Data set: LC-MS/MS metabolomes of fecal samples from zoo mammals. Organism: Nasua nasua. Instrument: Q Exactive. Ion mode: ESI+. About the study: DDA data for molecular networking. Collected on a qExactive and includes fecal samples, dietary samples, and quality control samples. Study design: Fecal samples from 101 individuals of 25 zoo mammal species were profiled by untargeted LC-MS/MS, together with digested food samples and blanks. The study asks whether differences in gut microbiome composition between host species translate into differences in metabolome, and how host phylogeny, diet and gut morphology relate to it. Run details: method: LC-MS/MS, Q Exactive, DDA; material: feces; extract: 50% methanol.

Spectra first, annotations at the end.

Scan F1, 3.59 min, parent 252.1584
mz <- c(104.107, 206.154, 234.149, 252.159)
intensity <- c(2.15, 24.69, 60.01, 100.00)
label <- c(NA, "C13H20NO+ (CH2O2 lost)", "C14H20NO2+ (H2O lost)", "precursor")
Scan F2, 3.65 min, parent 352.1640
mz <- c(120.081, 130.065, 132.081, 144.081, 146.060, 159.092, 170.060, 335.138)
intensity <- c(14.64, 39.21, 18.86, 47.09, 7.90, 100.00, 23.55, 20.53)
label <- c("C8H10N+ phenylalanine immonium", "C9H8N+ indolylmethyl (quinolinium)", "C9H10N+", "C10H10N+", "C9H8NO+", "C10H11N2+ tryptophan immonium", "C11H8NO+ (C9H14N2O2 lost)", "C20H19N2O3+ (NH3 lost)")
Scan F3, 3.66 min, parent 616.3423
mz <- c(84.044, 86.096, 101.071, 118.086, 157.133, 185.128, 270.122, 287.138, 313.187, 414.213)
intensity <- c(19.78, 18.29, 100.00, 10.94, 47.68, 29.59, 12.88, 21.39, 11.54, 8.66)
label <- c("C4H6NO+", "C5H12N+", "C4H9N2O+", "C5H12NO2+", "C8H17N2O+", "C9H17N2O2+", "C13H14N6O+•", "C16H19N2O3+", "C14H25N4O4+", "C21H28N5O4+")

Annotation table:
F1 (252.1584): Ion C14H22NO3+, likely [M+H]+ of C14H21NO3; structure open.
Candidates for C14H21NO3 [M+H]+, with the chance of each: 2-[(2-hydroxy-2-phenylethyl)amino]-4-methylpentanoic acid, CC(C)CC(NCC(O)c1ccccc1)C(=O)O 0.11; CCCCN1CCC2C=CCC(C(=O)O)C2C1=O 0.05; other 0.84
F2 (352.1640): Trp-Phe, C20H21N3O3, [M+H]+, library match (level 2). SMILES NC(Cc1c[nH]c2ccccc12)C(=O)NC(Cc1ccccc1)C(=O)O
F3 (616.3423): Ion C30H46N7O7+, likely [M+H]+ of C30H45N7O7; structure open.
